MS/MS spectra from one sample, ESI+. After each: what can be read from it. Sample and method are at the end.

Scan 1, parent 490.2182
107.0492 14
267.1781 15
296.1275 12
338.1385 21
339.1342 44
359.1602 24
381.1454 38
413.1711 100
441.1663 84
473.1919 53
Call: Composition C24H32N3O8+; not identified further. Confidence 1.00. Elutes at 7.1 min.
Peaks: m/z 107.0492 C7H7O+ | m/z 296.1275 C18H18NO3+ | m/z 338.1385 C20H20NO4+ | m/z 339.1342 C19H19N2O4+ | m/z 359.1602 C19H23N2O5+ | m/z 381.1454 C21H21N2O5+ | m/z 413.1711 C22H25N2O6+ (C2H7NO2 lost) | m/z 441.1663 C23H25N2O7+ (CH7NO lost) | m/z 473.1919 C24H29N2O8+ (NH3 lost)

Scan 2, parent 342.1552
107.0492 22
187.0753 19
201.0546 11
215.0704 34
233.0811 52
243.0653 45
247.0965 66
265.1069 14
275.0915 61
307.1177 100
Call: Likely formula C16H20O7 ([M+NH4]+, ion C16H24NO7+). Confidence 1.00. Elutes at 7.1 min.
Peaks: m/z 107.0492 C7H7O+ | m/z 187.0753 C12H11O2+ | m/z 215.0704 C13H11O3+ | m/z 233.0811 C13H13O4+ | m/z 243.0653 C14H11O4+ (C2H13NO3 lost) | m/z 247.0965 C14H15O4+ (C2H9NO3 lost) | m/z 265.1069 C14H17O5+ (C2H7NO2 lost) | m/z 275.0915 C15H15O5+ (CH9NO2 lost) | m/z 307.1177 C16H19O6+ (H2O + NH3 lost)

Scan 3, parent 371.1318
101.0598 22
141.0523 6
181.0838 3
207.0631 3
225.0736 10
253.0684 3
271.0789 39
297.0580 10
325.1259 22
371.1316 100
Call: Likely formula C15H24O9 ([M+Na]+, ion C15H24NaO9+). Confidence 0.98. Elutes at 7.1 min.
Peaks: m/z 101.0598 C5H9O2+ | m/z 141.0523 C5H10NaO3+ | m/z 181.0838 C8H14NaO3+ | m/z 207.0631 C9H12NaO4+ | m/z 225.0736 C9H14NaO5+ | m/z 253.0684 C10H14NaO6+ | m/z 271.0789 C10H16NaO7+ | m/z 297.0580 C11H14NaO8+ (C4H10O lost) | m/z 325.1259 C14H22NaO7+ (CH2O2 lost) | m/z 371.1316 C15H24NaO9+ (precursor)

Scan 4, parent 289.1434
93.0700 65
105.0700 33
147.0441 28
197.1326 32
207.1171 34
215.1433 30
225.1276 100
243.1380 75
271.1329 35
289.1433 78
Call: Composition C17H21O4+; not identified further. Confidence 1.00. Elutes at 7.1 min.
Peaks: m/z 93.0700 C7H9+ | m/z 105.0700 C8H9+ | m/z 147.0441 C9H7O2+ | m/z 197.1326 C15H17+ (C2H4O4 lost) | m/z 207.1171 C16H15+ (CH6O4 lost) | m/z 215.1433 C15H19O+ (C2H2O3 lost) | m/z 225.1276 C16H17O+ (CH2O2 + H2O lost) | m/z 243.1380 C16H19O2+ (CH2O2 lost) | m/z 271.1329 C17H19O3+ (H2O lost) | m/z 289.1433 C17H21O4+ (precursor)

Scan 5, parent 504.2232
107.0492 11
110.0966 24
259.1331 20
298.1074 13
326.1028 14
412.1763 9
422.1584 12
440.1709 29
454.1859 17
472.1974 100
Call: Likely formula C26H33NO9 ([M+H]+, ion C26H34NO9+). Confidence 0.96. Elutes at 7.2 min.
Peaks: m/z 107.0492 C7H7O+ | m/z 110.0966 C7H12N+ | m/z 259.1331 C16H19O3+ | m/z 298.1074 C17H16NO4+ | m/z 326.1028 C18H16NO5+ | m/z 412.1763 C23H26NO6+ (C3H8O3 lost) | m/z 422.1584 C21H26O9+• | m/z 440.1709 C24H26NO7+ (C2H8O2 lost) | m/z 454.1859 C25H28NO7+ (CH6O2 lost) | m/z 472.1974 C25H30NO8+ (CH4O lost)

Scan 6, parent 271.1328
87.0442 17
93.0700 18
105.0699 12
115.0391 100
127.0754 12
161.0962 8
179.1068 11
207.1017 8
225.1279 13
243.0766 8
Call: Composition C17H19O3+; not identified further. Confidence 1.00. Elutes at 7.2 min.
Peaks: m/z 87.0442 C4H7O2+ | m/z 93.0700 C7H9+ | m/z 105.0699 C8H9+ | m/z 115.0391 C5H7O3+ | m/z 127.0754 C7H11O2+ | m/z 161.0962 C11H13O+ | m/z 179.1068 C11H15O2+ (C6H4O lost) | m/z 207.1017 C12H15O3+ (C5H4 lost) | m/z 225.1279 C16H17O+ (CH2O2 lost)

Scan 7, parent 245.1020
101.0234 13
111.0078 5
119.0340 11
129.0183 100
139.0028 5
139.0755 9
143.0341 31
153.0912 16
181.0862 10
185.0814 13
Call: Composition C11H17O6+; not identified further. Confidence 1.00. Elutes at 7.2 min.
Peaks: m/z 101.0234 C4H5O3+ | m/z 111.0078 C5H3O3+ | m/z 119.0340 C4H7O4+ | m/z 129.0183 C5H5O4+ | m/z 139.0755 C8H11O2+ | m/z 143.0341 C6H7O4+ | m/z 153.0912 C9H13O2+ (C2H4O4 lost) | m/z 181.0862 C10H13O3+ (CH2O2 + H2O lost) | m/z 185.0814 C9H13O4+ (C2H4O2 lost)

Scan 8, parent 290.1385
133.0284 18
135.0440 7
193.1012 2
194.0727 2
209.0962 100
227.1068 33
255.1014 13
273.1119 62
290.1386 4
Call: Likely formula C16H16O4 ([M+NH4]+, ion C16H20NO4+). Confidence 0.91. Elutes at 7.2 min.
Peaks: m/z 133.0284 C8H5O2+ | m/z 135.0440 C8H7O2+ | m/z 209.0962 C15H13O+ (CH7NO3 lost) | m/z 227.1068 C15H15O2+ (CH5NO2 lost) | m/z 255.1014 C16H15O3+ (H2O + NH3 lost) | m/z 273.1119 C16H17O4+ (NH3 lost) | m/z 290.1386 C16H20NO4+ (precursor)

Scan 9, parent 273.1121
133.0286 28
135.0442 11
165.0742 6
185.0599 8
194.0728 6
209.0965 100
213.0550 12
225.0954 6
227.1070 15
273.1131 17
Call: Composition C16H17O4+; not identified further. Confidence 1.00. Possibly an in-source product of scan 8. Elutes at 7.2 min.
Peaks: m/z 133.0286 C8H5O2+ | m/z 135.0442 C8H7O2+ | m/z 185.0599 C12H9O2+ (C4H8O2 lost) | m/z 209.0965 C15H13O+ (CH2O2 + H2O lost) | m/z 213.0550 C13H9O3+ (C3H8O lost) | m/z 227.1070 C15H15O2+ (CH2O2 lost) | m/z 273.1131 C16H17O4+ (precursor)

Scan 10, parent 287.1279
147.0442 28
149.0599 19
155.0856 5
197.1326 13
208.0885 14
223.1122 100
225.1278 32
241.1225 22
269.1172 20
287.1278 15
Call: Composition C17H19O4+; not identified further. Confidence 1.00. Elutes at 7.2 min.
Peaks: m/z 147.0442 C9H7O2+ | m/z 149.0599 C9H9O2+ | m/z 155.0856 C12H11+ | m/z 197.1326 C15H17+ (C2H2O4 lost) | m/z 208.0885 C15H12O+• | m/z 223.1122 C16H15O+ (CH2O2 + H2O lost) | m/z 225.1278 C16H17O+ (CH2O3 lost) | m/z 241.1225 C16H17O2+ (CH2O2 lost) | m/z 269.1172 C17H17O3+ (H2O lost) | m/z 287.1278 C17H19O4+ (precursor)

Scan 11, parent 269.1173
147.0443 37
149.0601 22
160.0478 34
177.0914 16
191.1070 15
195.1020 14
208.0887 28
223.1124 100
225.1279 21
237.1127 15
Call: Composition C17H17O3+; not identified further. Confidence 1.00. May be an in-source fragment of scan 10. Elutes at 7.3 min.
Peaks: m/z 147.0443 C9H7O2+ | m/z 149.0601 C9H9O2+ | m/z 177.0914 C11H13O2+ (C6H4O lost) | m/z 208.0887 C15H12O+• | m/z 223.1124 C16H15O+ (CH2O2 lost) | m/z 225.1279 C16H17O+ (CO2 lost)

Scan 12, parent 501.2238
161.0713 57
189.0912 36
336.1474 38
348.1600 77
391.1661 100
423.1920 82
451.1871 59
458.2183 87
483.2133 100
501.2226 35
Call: Composition C26H33N2O8+; not identified further. Confidence 0.99. Elutes at 7.3 min.
Peaks: m/z 161.0713 C9H9N2O+ | m/z 189.0912 C12H13O2+ | m/z 336.1474 C20H20N2O3+• | m/z 348.1600 C22H22NO3+ | m/z 391.1661 C23H23N2O4+ | m/z 423.1920 C24H27N2O5+ (C2H6O3 lost) | m/z 451.1871 C25H27N2O6+ (CH6O2 lost) | m/z 458.2183 C25H32NO7+ (HNCO lost) | m/z 483.2133 C26H31N2O7+ (H2O lost) | m/z 501.2226 C26H33N2O8+ (precursor)

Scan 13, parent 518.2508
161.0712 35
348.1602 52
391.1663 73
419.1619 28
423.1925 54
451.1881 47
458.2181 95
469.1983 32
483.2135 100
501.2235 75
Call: Likely formula C26H32N2O8 ([M+NH4]+, ion C26H36N3O8+). Confidence 0.99. Elutes at 7.3 min.
Peaks: m/z 161.0712 C9H9N2O+ | m/z 391.1663 C23H23N2O4+ | m/z 419.1619 C24H23N2O5+ (C2H13NO3 lost) | m/z 423.1925 C24H27N2O5+ (C2H9NO3 lost) | m/z 451.1881 C25H27N2O6+ (CH9NO2 lost) | m/z 458.2181 C25H32NO7+ (CH4N2O lost) | m/z 469.1983 C25H29N2O7+ (CH7NO lost) | m/z 483.2135 C26H31N2O7+ (H2O + NH3 lost) | m/z 501.2235 C26H33N2O8+ (NH3 lost)

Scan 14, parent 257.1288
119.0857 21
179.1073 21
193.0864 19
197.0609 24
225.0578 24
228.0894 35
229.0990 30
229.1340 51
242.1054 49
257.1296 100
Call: Composition C15H17N2O2+; not identified further. Confidence 1.00. Elutes at 7.3 min.
Peaks: m/z 119.0857 C9H11+ | m/z 179.1073 C11H15O2+ (C4H2N2 lost) | m/z 197.0609 C13H9O2+ (C2H8N2 lost) | m/z 228.0894 C13H12N2O2+• | m/z 229.1340 C14H17N2O+ (CO lost) | m/z 242.1054 C14H14N2O2+• | m/z 257.1296 C15H17N2O2+ (precursor)

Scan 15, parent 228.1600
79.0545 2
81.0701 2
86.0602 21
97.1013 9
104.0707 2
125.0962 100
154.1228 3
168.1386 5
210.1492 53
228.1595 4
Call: Likely formula C12H21NO3 ([M+H]+, ion C12H22NO3+). Confidence 0.95. Elutes at 7.4 min.
Peaks: m/z 86.0602 C4H8NO+ | m/z 97.1013 C7H13+ | m/z 125.0962 C8H13O+ | m/z 168.1386 C10H18NO+ (C2H4O2 lost) | m/z 210.1492 C12H20NO2+ (H2O lost) | m/z 228.1595 C12H22NO3+ (precursor)

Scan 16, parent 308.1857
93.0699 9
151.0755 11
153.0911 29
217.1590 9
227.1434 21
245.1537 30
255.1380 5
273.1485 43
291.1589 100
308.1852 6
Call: Likely formula C17H22O4 ([M+NH4]+, ion C17H26NO4+). Confidence 0.99. Elutes at 7.4 min.
Peaks: m/z 93.0699 C7H9+ | m/z 151.0755 C9H11O2+ | m/z 153.0911 C9H13O2+ | m/z 217.1590 C15H21O+ (C2H5NO3 lost) | m/z 227.1434 C16H19O+ (CH7NO3 lost) | m/z 245.1537 C16H21O2+ (CH5NO2 lost) | m/z 255.1380 C17H19O2+ (2 H2O + NH3 lost) | m/z 273.1485 C17H21O3+ (H2O + NH3 lost) | m/z 291.1589 C17H23O4+ (NH3 lost) | m/z 308.1852 C17H26NO4+ (precursor)

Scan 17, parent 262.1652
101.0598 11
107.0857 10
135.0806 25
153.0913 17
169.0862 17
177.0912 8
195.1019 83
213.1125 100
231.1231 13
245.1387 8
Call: Likely formula C12H20O5 ([M+NH4]+, ion C12H24NO5+). Confidence 0.99. Elutes at 7.4 min.
Peaks: m/z 101.0598 C5H9O2+ | m/z 107.0857 C8H11+ | m/z 135.0806 C9H11O+ | m/z 153.0913 C9H13O2+ | m/z 169.0862 C9H13O3+ (C3H11NO2 lost) | m/z 177.0912 C11H13O2+ (CH11NO3 lost) | m/z 195.1019 C11H15O3+ (CH9NO2 lost) | m/z 213.1125 C11H17O4+ (CH7NO lost) | m/z 231.1231 C11H19O5+ (CH5N lost) | m/z 245.1387 C12H21O5+ (NH3 lost)

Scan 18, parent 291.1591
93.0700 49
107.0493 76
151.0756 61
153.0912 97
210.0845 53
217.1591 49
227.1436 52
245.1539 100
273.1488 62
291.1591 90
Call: Composition C17H23O4+; not identified further. Confidence 1.00. Possibly an in-source product of scan 16. Elutes at 7.4 min.
Peaks: m/z 93.0700 C7H9+ | m/z 107.0493 C7H7O+ | m/z 151.0756 C9H11O2+ | m/z 153.0912 C9H13O2+ | m/z 217.1591 C15H21O+ (C2H2O3 lost) | m/z 227.1436 C16H19O+ (CH2O2 + H2O lost) | m/z 245.1539 C16H21O2+ (CH2O2 lost) | m/z 273.1488 C17H21O3+ (H2O lost) | m/z 291.1591 C17H23O4+ (precursor)

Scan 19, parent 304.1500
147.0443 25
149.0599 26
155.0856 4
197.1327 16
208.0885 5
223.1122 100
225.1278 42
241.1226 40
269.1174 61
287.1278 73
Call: Unknown. Elutes at 7.4 min.

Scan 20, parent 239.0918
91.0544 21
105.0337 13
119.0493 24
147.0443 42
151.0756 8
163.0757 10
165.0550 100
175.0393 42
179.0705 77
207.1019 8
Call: Composition C12H15O5+; not identified further. Confidence 1.00. Elutes at 7.4 min.
Peaks: m/z 91.0544 C7H7+ | m/z 105.0337 C7H5O+ | m/z 119.0493 C8H7O+ | m/z 147.0443 C9H7O2+ (C3H8O3 lost) | m/z 151.0756 C9H11O2+ (C3H4O3 lost) | m/z 163.0757 C10H11O2+ (C2H4O3 lost) | m/z 165.0550 C9H9O3+ (C3H6O2 lost) | m/z 175.0393 C10H7O3+ (C2H8O2 lost) | m/z 179.0705 C10H11O3+ (C2H4O2 lost)

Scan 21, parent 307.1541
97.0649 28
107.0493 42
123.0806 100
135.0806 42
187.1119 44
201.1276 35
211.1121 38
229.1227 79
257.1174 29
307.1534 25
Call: Likely formula C17H22O5 ([M+H]+, ion C17H23O5+). Confidence 0.83. Elutes at 7.5 min.
Peaks: m/z 97.0649 C6H9O+ | m/z 107.0493 C7H7O+ | m/z 123.0806 C8H11O+ | m/z 135.0806 C9H11O+ | m/z 187.1119 C13H15O+ | m/z 201.1276 C14H17O+ | m/z 211.1121 C15H15O+ (C2H8O4 lost) | m/z 229.1227 C15H17O2+ (C2H6O3 lost) | m/z 257.1174 C16H17O3+ (CH6O2 lost) | m/z 307.1534 C17H23O5+ (precursor)

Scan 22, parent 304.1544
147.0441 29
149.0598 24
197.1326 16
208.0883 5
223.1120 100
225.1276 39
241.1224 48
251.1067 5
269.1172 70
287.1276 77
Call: Likely formula C17H18O4 ([M+NH4]+, ion C17H22NO4+). Confidence 0.96. Elutes at 7.5 min.
Peaks: m/z 147.0441 C9H7O2+ | m/z 149.0598 C9H9O2+ | m/z 197.1326 C15H17+ | m/z 223.1120 C16H15O+ (CH7NO3 lost) | m/z 225.1276 C16H17O+ (CH5NO3 lost) | m/z 241.1224 C16H17O2+ (CH5NO2 lost) | m/z 251.1067 C17H15O2+ (2 H2O + NH3 lost) | m/z 269.1172 C17H17O3+ (H2O + NH3 lost) | m/z 287.1276 C17H19O4+ (NH3 lost)

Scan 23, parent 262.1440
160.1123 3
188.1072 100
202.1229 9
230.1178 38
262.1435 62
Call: Composition C15H20NO3+; not identified further. Confidence 0.99. Elutes at 7.5 min.
Peaks: m/z 188.1072 C12H14NO+ (C3H6O2 lost) | m/z 202.1229 C13H16NO+ (C2H4O2 lost) | m/z 230.1178 C14H16NO2+ (CH4O lost) | m/z 262.1435 C15H20NO3+ (precursor)

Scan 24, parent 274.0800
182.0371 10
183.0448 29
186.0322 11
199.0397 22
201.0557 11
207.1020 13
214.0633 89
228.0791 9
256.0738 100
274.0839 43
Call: Unassigned. Elutes at 7.5 min.

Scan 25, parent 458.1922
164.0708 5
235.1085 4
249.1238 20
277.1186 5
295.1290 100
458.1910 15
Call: Composition C23H28N3O7+; not identified further. Confidence 0.93. Elutes at 7.5 min.
Peaks: m/z 164.0708 C9H10NO2+ | m/z 249.1238 C13H17N2O3+ | m/z 277.1186 C14H17N2O4+ | m/z 295.1290 C14H19N2O5+ | m/z 458.1910 C23H28N3O7+ (precursor)

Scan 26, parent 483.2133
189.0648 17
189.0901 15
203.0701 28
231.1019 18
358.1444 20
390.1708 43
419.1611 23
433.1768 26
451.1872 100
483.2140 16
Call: Likely formula C26H30N2O7 ([M+H]+, ion C26H31N2O7+). Confidence 0.94. Elutes at 7.6 min.
Peaks: m/z 203.0701 C12H11O3+ | m/z 231.1019 C14H15O3+ | m/z 358.1444 C23H20NO3+ | m/z 390.1708 C24H24NO4+ (C2H7NO3 lost) | m/z 419.1611 C24H23N2O5+ (C2H8O2 lost) | m/z 433.1768 C25H25N2O5+ (CH6O2 lost) | m/z 451.1872 C25H27N2O6+ (CH4O lost) | m/z 483.2140 C26H31N2O7+ (precursor)

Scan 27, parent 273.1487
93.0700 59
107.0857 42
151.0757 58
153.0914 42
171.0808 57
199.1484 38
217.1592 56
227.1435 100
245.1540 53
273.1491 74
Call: Composition C17H21O3+; not identified further. Confidence 1.00. Elutes at 7.6 min.
Peaks: m/z 93.0700 C7H9+ | m/z 107.0857 C8H11+ | m/z 151.0757 C9H11O2+ | m/z 153.0914 C9H13O2+ | m/z 171.0808 C12H11O+ | m/z 199.1484 C15H19+ (C2H2O3 lost) | m/z 217.1592 C15H21O+ (C2O2 lost) | m/z 227.1435 C16H19O+ (CH2O2 lost) | m/z 245.1540 C16H21O2+ (CO lost) | m/z 273.1491 C17H21O3+ (precursor)

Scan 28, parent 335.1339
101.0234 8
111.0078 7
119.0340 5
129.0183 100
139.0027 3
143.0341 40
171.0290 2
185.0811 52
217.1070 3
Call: Composition C14H23O9+; not identified further. Confidence 0.97. Elutes at 7.6 min.
Peaks: m/z 101.0234 C4H5O3+ | m/z 111.0078 C5H3O3+ | m/z 119.0340 C4H7O4+ | m/z 129.0183 C5H5O4+ | m/z 143.0341 C6H7O4+ | m/z 185.0811 C9H13O4+

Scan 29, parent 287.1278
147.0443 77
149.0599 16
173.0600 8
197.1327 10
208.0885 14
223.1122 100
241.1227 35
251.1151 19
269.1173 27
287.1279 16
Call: Composition C17H19O4+; not identified further. Confidence 1.00. Elutes at 7.6 min.
Peaks: m/z 147.0443 C9H7O2+ | m/z 149.0599 C9H9O2+ | m/z 173.0600 C11H9O2+ | m/z 197.1327 C15H17+ (C2H2O4 lost) | m/z 208.0885 C15H12O+• | m/z 223.1122 C16H15O+ (CH2O2 + H2O lost) | m/z 241.1227 C16H17O2+ (CH2O2 lost) | m/z 269.1173 C17H17O3+ (H2O lost) | m/z 287.1279 C17H19O4+ (precursor)

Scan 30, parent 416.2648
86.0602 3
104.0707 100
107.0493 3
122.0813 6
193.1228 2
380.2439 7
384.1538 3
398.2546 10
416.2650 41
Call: Best ion formula, uncertain: C21H38NO7+. Confidence 0.63. Elutes at 7.6 min.
Peaks: m/z 104.0707 C4H10NO2+ | m/z 122.0813 C4H12NO3+ | m/z 380.2439 C21H34NO5+ (2 H2O lost) | m/z 398.2546 C21H36NO6+ (H2O lost) | m/z 416.2650 C21H38NO7+ (precursor)

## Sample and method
Source given for the study: environmental samples
Instrument: Q Exactive
Preparation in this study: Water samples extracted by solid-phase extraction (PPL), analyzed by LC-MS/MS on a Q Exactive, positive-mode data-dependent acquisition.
Setting: coral reef, Moorea
Material: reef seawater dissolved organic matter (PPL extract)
Extract: solid-phase extraction (PPL)
Dataset: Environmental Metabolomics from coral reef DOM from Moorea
